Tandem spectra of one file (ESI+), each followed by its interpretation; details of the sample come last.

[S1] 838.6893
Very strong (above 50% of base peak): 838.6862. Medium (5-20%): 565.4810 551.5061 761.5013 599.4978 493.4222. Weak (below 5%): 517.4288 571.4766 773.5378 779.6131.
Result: Ion formula C53H92NO6+; adduct and structure open. Retention 575 s.
Annotated peaks: 493.4222: C31H57O4+; 551.5061: C35H67O4+; 565.4810: C35H65O5+; 571.4766: C37H63O4+; 838.6862: precursor

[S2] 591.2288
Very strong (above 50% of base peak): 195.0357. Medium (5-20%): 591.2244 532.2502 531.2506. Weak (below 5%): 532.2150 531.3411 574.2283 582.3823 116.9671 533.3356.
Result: Best formula C33H35FN2O5S as [M+H]+; not identified further. Retention 76 s.
Annotated peaks: 532.2150: C31H34NO5S+ (loss of C2H2FN); 532.2502: C32H35FNO5+ (loss of CHNS)

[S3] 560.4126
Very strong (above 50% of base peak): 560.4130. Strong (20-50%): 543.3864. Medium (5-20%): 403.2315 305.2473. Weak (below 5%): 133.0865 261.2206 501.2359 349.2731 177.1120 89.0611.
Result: Likely formula C30H54O8 ([M+NH4]+, ion C30H58NO8+). Retention 106 s.
Ranked candidates for C30H54O8 [M+NH4]+: CCCCCCCCCCc1ccc(OCCOCCOCCOCCOCCOCCOCCO)cc1 (in silico) (11%); CCCCCCCC(C)(C)c1ccc(OCCOCCOCCOCCOCCOCCOCCO)cc1 (in silico) (4%); not listed (85%)
Annotated peaks: 261.2206: C18H29O+; 305.2473: C20H33O2+; 403.2315: C20H35O8+; 543.3864: C30H55O8+ (loss of NH3); 560.4130: precursor

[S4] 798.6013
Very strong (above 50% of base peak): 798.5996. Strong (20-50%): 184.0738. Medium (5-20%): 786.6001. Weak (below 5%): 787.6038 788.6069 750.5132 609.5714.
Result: Ion formula C45H85NO8P+; adduct and structure open. Likely class: Glycerophospholipids. Retention 416 s.
Annotated peaks: 184.0738: C5H15NO4P+; 798.5996: precursor

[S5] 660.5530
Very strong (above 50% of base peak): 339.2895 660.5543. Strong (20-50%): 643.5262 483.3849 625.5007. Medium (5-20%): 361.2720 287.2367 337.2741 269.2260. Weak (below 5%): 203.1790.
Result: Ion formula C41H74NO5+; adduct and structure open. Retention 461 s.
Annotated peaks: 269.2260: C20H29+; 287.2367: C20H31O+; 337.2741: C21H37O3+; 339.2895: C21H39O3+; 361.2720: C23H37O3+; 643.5262: C41H71O5+ (loss of NH3); 660.5543: precursor

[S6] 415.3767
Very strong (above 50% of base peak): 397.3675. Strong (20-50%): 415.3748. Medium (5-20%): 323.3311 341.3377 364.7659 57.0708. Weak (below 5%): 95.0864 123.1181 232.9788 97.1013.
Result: Ion formula C25H51O4+; adduct and structure open. Retention 337 s.
Annotated peaks: 57.0708: C4H9+; 95.0864: C7H11+; 323.3311: C22H43O+ (loss of C3H8O3); 397.3675: C25H49O3+ (loss of H2O); 415.3748: precursor

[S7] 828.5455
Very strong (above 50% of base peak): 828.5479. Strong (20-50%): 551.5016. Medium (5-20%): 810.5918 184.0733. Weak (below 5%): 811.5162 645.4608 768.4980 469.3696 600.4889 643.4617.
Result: Lipid: PC 40:9 (C48H78NO8P, [M+H]+). Retention 333 s.
Annotated peaks: 184.0733: C5H15NO4P+; 551.5016: C35H67O4+; 768.4980: C45H71NO7P+ (loss of C3H8O); 828.5479: precursor

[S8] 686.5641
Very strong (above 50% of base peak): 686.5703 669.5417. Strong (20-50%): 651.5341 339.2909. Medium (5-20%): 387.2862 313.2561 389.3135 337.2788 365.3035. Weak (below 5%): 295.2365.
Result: Likely formula C43H72O5 ([M+NH4]+, ion C43H76NO5+). Retention 466 s.
Annotated peaks: 337.2788: C24H35N+•; 339.2909: C21H39O3+; 365.3035: C23H41O3+; 651.5341: C43H71O4+ (loss of H2O + NH3); 669.5417: C43H73O5+ (loss of NH3); 686.5703: precursor

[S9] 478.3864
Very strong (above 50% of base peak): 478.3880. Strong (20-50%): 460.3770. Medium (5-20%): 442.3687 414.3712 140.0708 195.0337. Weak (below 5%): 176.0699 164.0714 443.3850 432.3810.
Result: Ion formula C29H52NO4+; adduct and structure open. Retention 207 s.
Annotated peaks: 140.0708: C7H10NO2+; 164.0714: C9H10NO2+; 176.0699: C10H10NO2+; 432.3810: C28H50NO2+ (loss of CH2O2); 442.3687: C29H48NO2+ (loss of 2 H2O); 460.3770: C29H50NO3+ (loss of H2O); 478.3880: precursor

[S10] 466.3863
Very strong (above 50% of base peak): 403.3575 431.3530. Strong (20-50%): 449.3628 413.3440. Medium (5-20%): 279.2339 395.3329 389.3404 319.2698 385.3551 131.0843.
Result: Ion formula C28H52NO4+; adduct and structure open. Retention 123 s.
Annotated peaks: 279.2339: C18H31O2+; 389.3404: C26H45O2+ (loss of C2H7NO2); 395.3329: C28H43O+ (loss of H9NO3); 403.3575: C27H47O2+ (loss of CH5NO2); 413.3440: C28H45O2+ (loss of 2 H2O + NH3); 431.3530: C28H47O3+ (loss of H2O + NH3); 449.3628: C28H49O4+ (loss of NH3)

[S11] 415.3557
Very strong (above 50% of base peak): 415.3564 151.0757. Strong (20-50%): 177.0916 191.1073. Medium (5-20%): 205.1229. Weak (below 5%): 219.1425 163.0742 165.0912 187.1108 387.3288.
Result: Ion formula C28H47O2+; adduct and structure open. Retention 309 s.
Annotated peaks: 151.0757: C9H11O2+; 165.0912: C10H13O2+; 177.0916: C11H13O2+; 187.1108: C13H15O+; 191.1073: C12H15O2+; 205.1229: C13H17O2+; 415.3564: precursor

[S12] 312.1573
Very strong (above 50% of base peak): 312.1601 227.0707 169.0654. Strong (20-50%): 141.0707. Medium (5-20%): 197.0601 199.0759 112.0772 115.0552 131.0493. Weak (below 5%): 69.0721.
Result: Ion formula C19H22NO3+; adduct and structure open. Likely class: Benzodioxoles. Retention 46 s.
Annotated peaks: 115.0552: C9H7+; 131.0493: C9H7O+; 141.0707: C11H9+; 169.0654: C12H9O+; 197.0601: C13H9O2+; 199.0759: C13H11O2+; 227.0707: C14H11O3+ (loss of C5H11N); 312.1601: precursor

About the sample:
Organism or sample type: Homo sapiens
Clinical group: bipolar disorder (type I)
Material: fasted plasma
Method: positive mode QTOF
Dataset: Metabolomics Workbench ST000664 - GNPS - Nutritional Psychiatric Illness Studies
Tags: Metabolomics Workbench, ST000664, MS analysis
